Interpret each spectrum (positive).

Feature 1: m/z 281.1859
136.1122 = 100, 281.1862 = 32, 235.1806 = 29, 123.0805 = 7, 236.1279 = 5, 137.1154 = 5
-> Ion formula C15H25N2O3+; adduct and structure open. Likely class: Carboxylic acids and derivatives. It comes off at 297 s.
Fragment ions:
123.0805 C8H11O+
136.1122 C9H14N+
235.1806 C14H23N2O+ loss of CH2O2
236.1279 C13H18NO3+ loss of C2H7N
281.1862 C15H25N2O3+ precursor

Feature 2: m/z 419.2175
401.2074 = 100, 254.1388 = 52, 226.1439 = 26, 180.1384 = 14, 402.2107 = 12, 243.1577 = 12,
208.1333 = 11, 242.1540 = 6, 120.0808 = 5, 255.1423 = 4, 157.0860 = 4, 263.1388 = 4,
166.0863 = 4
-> C22H31N2O6+; most likely C22H30N2O6 as [M+H]+. No structure assigned. It comes off at 297 s.
Fragment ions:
157.0860 C8H13O3+
180.1384 C11H18NO+
208.1333 C12H18NO2+
226.1439 C12H20NO3+
242.1540 C16H20NO+
254.1388 C13H20NO4+
401.2074 C22H29N2O5+ loss of H2O

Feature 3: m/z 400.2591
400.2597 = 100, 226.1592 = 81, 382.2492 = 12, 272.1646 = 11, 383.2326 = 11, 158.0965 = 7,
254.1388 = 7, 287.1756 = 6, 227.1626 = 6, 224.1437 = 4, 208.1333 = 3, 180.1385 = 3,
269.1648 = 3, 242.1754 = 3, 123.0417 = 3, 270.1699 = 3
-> Ion formula C23H34N3O3+; adduct and structure open. It comes off at 299 s.
Fragment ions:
158.0965 C11H12N+
180.1385 C11H18NO+
208.1333 C12H18NO2+
224.1437 C16H18N+
226.1592 C16H20N+
272.1646 C17H22NO2+
287.1756 C17H23N2O2+
382.2492 C23H32N3O2+ loss of H2O
383.2326 C23H31N2O3+ loss of NH3
400.2597 C23H34N3O3+ precursor

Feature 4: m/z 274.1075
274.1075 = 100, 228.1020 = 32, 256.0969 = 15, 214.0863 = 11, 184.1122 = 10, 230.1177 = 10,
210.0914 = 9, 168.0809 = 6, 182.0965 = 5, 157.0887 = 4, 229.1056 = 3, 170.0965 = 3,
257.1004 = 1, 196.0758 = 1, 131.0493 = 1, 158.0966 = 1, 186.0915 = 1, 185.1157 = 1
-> C15H16NO4+; most likely C15H15NO4 as [M+H]+. No structure assigned. It comes off at 301 s.
Fragment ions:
157.0887 C11H11N+•
168.0809 C12H10N+
170.0965 C12H12N+
182.0965 C13H12N+ loss of C2H4O4
184.1122 C13H14N+ loss of C2H2O4
196.0758 C13H10NO+ loss of C2H6O3
210.0914 C14H12NO+ loss of CH2O2 + H2O
214.0863 C13H12NO2+ loss of C2H4O2
228.1020 C14H14NO2+ loss of CH2O2
230.1177 C14H16NO2+ loss of CO2
256.0969 C15H14NO3+ loss of H2O
274.1075 C15H16NO4+ precursor
Candidates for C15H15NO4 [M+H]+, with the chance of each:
Cc1ccc(C(=O)O)n1C(Cc1ccccc1)C(=O)O (in silico), p=9%
3,4-dimethyl-4-phenyl-1H-pyridine-2,6-dicarboxylic acid, CC1=C(C(=O)O)NC(C(=O)O)=CC1(C)c1ccccc1, p=3%
CC1=C(C(=O)O)C(c2ccccc2)C(C)C(C(=O)O)=N1, p=3%
something else, p=85%

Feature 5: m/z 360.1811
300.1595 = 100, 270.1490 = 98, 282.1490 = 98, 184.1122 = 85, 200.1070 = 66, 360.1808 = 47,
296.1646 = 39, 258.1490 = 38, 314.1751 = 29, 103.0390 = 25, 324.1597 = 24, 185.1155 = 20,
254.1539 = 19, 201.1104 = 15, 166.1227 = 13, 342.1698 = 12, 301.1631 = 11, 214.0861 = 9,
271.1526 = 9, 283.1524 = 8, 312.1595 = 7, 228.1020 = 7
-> C20H26NO5+; most likely C20H25NO5 as [M+H]+. No structure assigned. It comes off at 303 s.
Fragment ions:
103.0390 C4H7O3+
166.1227 C10H16NO+
184.1122 C13H14N+
200.1070 C13H14NO+
214.0861 C13H12NO2+
228.1020 C14H14NO2+
254.1539 C17H20NO+
258.1490 C16H20NO2+
270.1490 C17H20NO2+ loss of C3H6O3
282.1490 C18H20NO2+ loss of C2H6O3
296.1646 C19H22NO2+ loss of CH2O2 + H2O
300.1595 C18H22NO3+ loss of C2H4O2
312.1595 C19H22NO3+ loss of CH4O2
314.1751 C19H24NO3+ loss of CH2O2
324.1597 C20H22NO3+ loss of 2 H2O
342.1698 C20H24NO4+ loss of H2O
360.1808 C20H26NO5+ precursor

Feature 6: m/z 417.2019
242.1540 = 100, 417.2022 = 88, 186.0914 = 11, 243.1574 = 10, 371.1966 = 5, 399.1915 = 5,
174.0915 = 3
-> Ion formula probably C22H29N2O6+. Likely class: Carboxylic acids and derivatives. It comes off at 304 s.
Fragment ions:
186.0914 C12H12NO+
242.1540 C16H20NO+
371.1966 C21H27N2O4+ loss of CH2O2
399.1915 C22H27N2O5+ loss of H2O
417.2022 C22H29N2O6+ precursor

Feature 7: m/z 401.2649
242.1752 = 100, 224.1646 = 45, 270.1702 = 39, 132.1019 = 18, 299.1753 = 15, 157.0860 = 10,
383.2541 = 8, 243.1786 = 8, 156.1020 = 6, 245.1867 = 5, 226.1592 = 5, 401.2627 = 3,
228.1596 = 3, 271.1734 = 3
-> C20H37N2O6+; most likely C20H36N2O6 as [M+H]+. No structure assigned. It comes off at 305 s.
Fragment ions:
132.1019 C6H14NO2+
156.1020 C8H14NO2+
157.0860 C8H13O3+
224.1646 C13H22NO2+
242.1752 C13H24NO3+
245.1867 C12H25N2O3+
270.1702 C14H24NO4+
299.1753 C18H23N2O2+
383.2541 C20H35N2O5+ loss of H2O
401.2627 C20H37N2O6+ precursor

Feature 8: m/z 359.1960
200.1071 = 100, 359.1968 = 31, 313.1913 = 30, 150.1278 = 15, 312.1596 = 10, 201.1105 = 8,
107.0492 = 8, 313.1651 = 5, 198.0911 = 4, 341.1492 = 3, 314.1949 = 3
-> C20H27N2O4+; most likely C20H26N2O4 as [M+H]+. No structure assigned. Likely class: Carboxylic acids and derivatives. It comes off at 306 s.
Fragment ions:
107.0492 C7H7O+
150.1278 C10H16N+
200.1071 C13H14NO+
312.1596 C19H22NO3+ loss of CH5NO
313.1913 C19H25N2O2+ loss of CH2O2
359.1968 C20H27N2O4+ precursor

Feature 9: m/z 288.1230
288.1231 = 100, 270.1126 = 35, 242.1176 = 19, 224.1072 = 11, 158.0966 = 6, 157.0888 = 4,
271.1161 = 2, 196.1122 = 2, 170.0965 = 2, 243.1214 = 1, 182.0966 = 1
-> Ion formula C16H18NO4+; adduct and structure open. Likely class: Carboxylic acids and derivatives. It comes off at 307 s.
Fragment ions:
157.0888 C11H11N+•
158.0966 C11H12N+
170.0965 C12H12N+
196.1122 C14H14N+ loss of C2H4O4
224.1072 C15H14NO+ loss of CH2O2 + H2O
242.1176 C15H16NO2+ loss of CH2O2
270.1126 C16H16NO3+ loss of H2O
288.1231 C16H18NO4+ precursor

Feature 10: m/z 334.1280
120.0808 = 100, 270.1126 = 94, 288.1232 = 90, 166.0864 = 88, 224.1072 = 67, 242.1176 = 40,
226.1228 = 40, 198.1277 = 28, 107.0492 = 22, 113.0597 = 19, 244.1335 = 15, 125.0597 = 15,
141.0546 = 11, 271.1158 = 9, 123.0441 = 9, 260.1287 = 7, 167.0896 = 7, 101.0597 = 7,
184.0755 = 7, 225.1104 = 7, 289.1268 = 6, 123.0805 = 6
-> C17H20NO6+; most likely C17H19NO6 as [M+H]+. No structure assigned. Likely class: Carboxylic acids and derivatives. It comes off at 308 s.
Fragment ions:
101.0597 C5H9O2+
107.0492 C7H7O+
113.0597 C6H9O2+
123.0441 C7H7O2+
123.0805 C8H11O+
125.0597 C7H9O2+
141.0546 C7H9O3+
166.0864 C9H12NO2+
184.0755 C12H10NO+
198.1277 C14H16N+
224.1072 C15H14NO+
226.1228 C15H16NO+
242.1176 C15H16NO2+ loss of C2H4O4
244.1335 C15H18NO2+ loss of C2H2O4
260.1287 C15H18NO3+ loss of C2H2O3
270.1126 C16H16NO3+ loss of CH2O2 + H2O
288.1232 C16H18NO4+ loss of CH2O2

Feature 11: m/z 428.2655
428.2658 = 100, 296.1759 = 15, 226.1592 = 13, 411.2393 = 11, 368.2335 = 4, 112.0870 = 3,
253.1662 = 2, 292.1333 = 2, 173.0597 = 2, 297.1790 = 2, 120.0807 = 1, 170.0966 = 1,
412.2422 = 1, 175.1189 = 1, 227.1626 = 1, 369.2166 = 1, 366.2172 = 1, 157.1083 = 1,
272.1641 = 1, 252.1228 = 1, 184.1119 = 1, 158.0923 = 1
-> C23H34N5O3+; most likely C23H33N5O3 as [M+H]+. No structure assigned. It comes off at 309 s.
Fragment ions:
112.0870 C5H10N3+
157.1083 C6H13N4O+
158.0923 C6H12N3O2+
170.0966 C12H12N+
173.0597 C11H9O2+
175.1189 C6H15N4O2+
184.1119 C13H14N+
226.1592 C16H20N+
253.1662 C12H21N4O2+
272.1641 C17H22NO2+
296.1759 C18H22N3O+
366.2172 C22H28N3O2+ loss of CH6N2O
368.2335 C22H30N3O2+ loss of CH4N2O
369.2166 C22H29N2O3+ loss of CH5N3
411.2393 C23H31N4O3+ loss of NH3
428.2658 C23H34N5O3+ precursor

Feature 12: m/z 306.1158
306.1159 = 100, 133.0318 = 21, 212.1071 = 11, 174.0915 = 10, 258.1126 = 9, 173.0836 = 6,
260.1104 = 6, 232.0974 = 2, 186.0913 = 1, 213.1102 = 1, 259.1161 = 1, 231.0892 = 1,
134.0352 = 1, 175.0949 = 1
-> C16H20NO3S+; most likely C16H19NO3S as [M+H]+. No structure assigned. Likely class: Carboxylic acids and derivatives. It comes off at 320 s.
Fragment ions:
133.0318 C5H9O2S+
173.0836 C11H11NO+•
174.0915 C11H12NO+
186.0913 C12H12NO+
212.1071 C14H14NO+ loss of C2H6O2S
232.0974 C13H14NO3+ loss of C3H6S
258.1126 C15H16NO3+ loss of CH4S
260.1104 C15H18NOS+ loss of CH2O2
306.1159 C16H20NO3S+ precursor

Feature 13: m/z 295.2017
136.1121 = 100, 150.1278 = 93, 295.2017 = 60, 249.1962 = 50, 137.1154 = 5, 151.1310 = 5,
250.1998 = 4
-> Ion formula C16H27N2O3+; adduct and structure open. It comes off at 321 s.
Fragment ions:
136.1121 C9H14N+
150.1278 C10H16N+
249.1962 C15H25N2O+ loss of CH2O2
295.2017 C16H27N2O3+ precursor

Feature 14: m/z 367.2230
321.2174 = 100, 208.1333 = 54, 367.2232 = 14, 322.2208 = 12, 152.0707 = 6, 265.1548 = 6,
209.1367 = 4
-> C19H31N2O5+; most likely C19H30N2O5 as [M+H]+. No structure assigned. Likely class: Carboxylic acids and derivatives. It comes off at 324 s.
Fragment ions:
152.0707 C8H10NO2+
208.1333 C12H18NO2+
265.1548 C14H21N2O3+
321.2174 C18H29N2O3+ loss of CH2O2
367.2232 C19H31N2O5+ precursor

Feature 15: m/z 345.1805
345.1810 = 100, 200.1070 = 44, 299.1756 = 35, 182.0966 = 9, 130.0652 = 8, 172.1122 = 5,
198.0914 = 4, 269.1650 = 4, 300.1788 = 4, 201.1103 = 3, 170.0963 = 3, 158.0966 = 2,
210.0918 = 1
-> C19H25N2O4+; most likely C19H24N2O4 as [M+H]+. No structure assigned. Likely class: Carboxylic acids and derivatives. It comes off at 329 s.
Fragment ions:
130.0652 C9H8N+
170.0963 C12H12N+
172.1122 C12H14N+
182.0966 C13H12N+
198.0914 C13H12NO+
200.1070 C13H14NO+
269.1650 C17H21N2O+ loss of C2H4O3
299.1756 C18H23N2O2+ loss of CH2O2
345.1810 C19H25N2O4+ precursor

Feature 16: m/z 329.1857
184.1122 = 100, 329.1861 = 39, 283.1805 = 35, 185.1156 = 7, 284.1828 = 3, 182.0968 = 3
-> Ion formula C19H25N2O3+; adduct and structure open. It comes off at 334 s.
Fragment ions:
184.1122 C13H14N+
283.1805 C18H23N2O+ loss of CH2O2
329.1861 C19H25N2O3+ precursor

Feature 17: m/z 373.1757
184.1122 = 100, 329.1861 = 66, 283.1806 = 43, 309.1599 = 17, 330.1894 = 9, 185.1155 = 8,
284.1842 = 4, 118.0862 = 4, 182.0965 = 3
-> C20H25N2O5+; most likely C20H24N2O5 as [M+H]+. No structure assigned. Likely class: Carboxylic acids and derivatives. It comes off at 334 s.
Fragment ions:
184.1122 C13H14N+
283.1806 C18H23N2O+ loss of C2H2O4
309.1599 C19H21N2O2+ loss of CH2O2 + H2O
329.1861 C19H25N2O3+ loss of CO2

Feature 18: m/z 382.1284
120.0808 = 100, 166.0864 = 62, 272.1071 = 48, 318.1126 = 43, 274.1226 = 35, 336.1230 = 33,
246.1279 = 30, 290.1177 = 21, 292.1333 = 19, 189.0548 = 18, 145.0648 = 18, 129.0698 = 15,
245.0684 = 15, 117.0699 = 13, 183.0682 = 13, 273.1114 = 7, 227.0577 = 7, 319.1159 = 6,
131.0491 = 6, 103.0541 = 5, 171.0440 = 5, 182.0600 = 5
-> Ion formula C21H20NO6+; adduct and structure open. Likely class: Carboxylic acids and derivatives. It comes off at 336 s.
Fragment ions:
103.0541 C8H7+
117.0699 C9H9+
129.0698 C10H9+
131.0491 C9H7O+
145.0648 C10H9O+
166.0864 C9H12NO2+
171.0440 C11H7O2+
182.0600 C12H8NO+
183.0682 C12H9NO+•
189.0548 C11H9O3+
245.0684 C13H11NO4+•
246.1279 C18H16N+
272.1071 C19H14NO+
274.1226 C19H16NO+
290.1177 C19H16NO2+ loss of C2H4O4
292.1333 C19H18NO2+ loss of C2H2O4
318.1126 C20H16NO3+ loss of CH2O2 + H2O
336.1230 C20H18NO4+ loss of CH2O2

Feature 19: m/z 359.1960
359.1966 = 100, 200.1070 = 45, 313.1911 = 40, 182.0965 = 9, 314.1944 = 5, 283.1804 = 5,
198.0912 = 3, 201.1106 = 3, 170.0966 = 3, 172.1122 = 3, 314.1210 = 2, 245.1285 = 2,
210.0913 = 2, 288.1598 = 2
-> C20H27N2O4+; most likely C20H26N2O4 as [M+H]+. No structure assigned. Likely class: Carboxylic acids and derivatives. It comes off at 352 s.
Fragment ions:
170.0966 C12H12N+
172.1122 C12H14N+
182.0965 C13H12N+
198.0912 C13H12NO+
200.1070 C13H14NO+
210.0913 C14H12NO+
245.1285 C14H17N2O2+
283.1804 C18H23N2O+ loss of C2H4O3
288.1598 C17H22NO3+ loss of C3H5NO
313.1911 C19H25N2O2+ loss of CH2O2
359.1966 C20H27N2O4+ precursor

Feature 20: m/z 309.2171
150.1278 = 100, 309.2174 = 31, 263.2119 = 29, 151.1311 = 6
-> Ion formula C17H29N2O3+; adduct and structure open. Likely class: Carboxylic acids and derivatives. It comes off at 354 s.
Fragment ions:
150.1278 C10H16N+
263.2119 C16H27N2O+ loss of CH2O2
309.2174 C17H29N2O3+ precursor

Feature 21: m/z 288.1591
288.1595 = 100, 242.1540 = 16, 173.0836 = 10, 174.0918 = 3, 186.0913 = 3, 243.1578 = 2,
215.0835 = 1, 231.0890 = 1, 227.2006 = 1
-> C17H22NO3+; most likely C17H21NO3 as [M+H]+. No structure assigned. It comes off at 356 s.
Fragment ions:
173.0836 C11H11NO+•
174.0918 C11H12NO+
186.0913 C12H12NO+
242.1540 C16H20NO+ loss of CH2O2
288.1595 C17H22NO3+ precursor

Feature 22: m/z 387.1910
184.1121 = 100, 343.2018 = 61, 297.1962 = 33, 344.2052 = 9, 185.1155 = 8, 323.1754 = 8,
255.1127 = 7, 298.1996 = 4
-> C21H27N2O5+; most likely C21H26N2O5 as [M+H]+. No structure assigned. Likely class: Carboxylic acids and derivatives. It comes off at 356 s.
Fragment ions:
184.1121 C13H14N+
255.1127 C15H15N2O2+
297.1962 C19H25N2O+ loss of C2H2O4
323.1754 C20H23N2O2+ loss of CH2O2 + H2O
343.2018 C20H27N2O3+ loss of CO2

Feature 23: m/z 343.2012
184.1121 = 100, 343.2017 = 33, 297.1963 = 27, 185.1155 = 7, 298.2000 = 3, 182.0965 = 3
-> Ion formula C20H27N2O3+; adduct and structure open. Likely class: Carboxylic acids and derivatives. It comes off at 357 s.
Fragment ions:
184.1121 C13H14N+
297.1963 C19H25N2O+ loss of CH2O2
343.2017 C20H27N2O3+ precursor

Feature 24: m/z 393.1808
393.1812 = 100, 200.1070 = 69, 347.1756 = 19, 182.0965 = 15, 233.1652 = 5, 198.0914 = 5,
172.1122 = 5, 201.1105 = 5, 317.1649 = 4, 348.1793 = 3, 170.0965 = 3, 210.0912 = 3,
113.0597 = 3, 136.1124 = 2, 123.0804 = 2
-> C23H25N2O4+; most likely C23H24N2O4 as [M+H]+. No structure assigned. Likely class: Carboxylic acids and derivatives. It comes off at 359 s.
Fragment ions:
170.0965 C12H12N+
172.1122 C12H14N+
182.0965 C13H12N+
198.0914 C13H12NO+
200.1070 C13H14NO+
210.0912 C14H12NO+
317.1649 C21H21N2O+ loss of C2H4O3
347.1756 C22H23N2O2+ loss of CH2O2
393.1812 C23H25N2O4+ precursor

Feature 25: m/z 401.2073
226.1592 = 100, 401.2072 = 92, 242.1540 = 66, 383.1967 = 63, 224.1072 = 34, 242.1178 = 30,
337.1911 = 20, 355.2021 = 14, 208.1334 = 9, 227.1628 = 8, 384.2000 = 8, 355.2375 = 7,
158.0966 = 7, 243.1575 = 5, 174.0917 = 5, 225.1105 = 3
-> C22H29N2O5+; most likely C22H28N2O5 as [M+H]+. No structure assigned. It comes off at 370 s.
Fragment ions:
158.0966 C11H12N+
174.0917 C11H12NO+
208.1334 C12H18NO2+
224.1072 C15H14NO+
226.1592 C16H20N+
242.1178 C15H16NO2+
242.1540 C16H20NO+
337.1911 C21H25N2O2+ loss of CH2O2 + H2O
355.2021 C21H27N2O3+ loss of CH2O2
383.1967 C22H27N2O4+ loss of H2O
401.2072 C22H29N2O5+ precursor

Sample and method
Sample origin: Bacillus sp. YR335
MS platform: Q Exactive
Preparation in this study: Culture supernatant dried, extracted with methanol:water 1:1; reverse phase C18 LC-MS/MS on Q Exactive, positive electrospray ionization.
Sample metadata: extract: methanol-water (1:1); strain: Bacillus sp. YR335; material: culture supernatant; method: C18 reverse phase, positive mode, Q Exactive; medium: R2A
Data set: Populus trees 153 microbial isolates
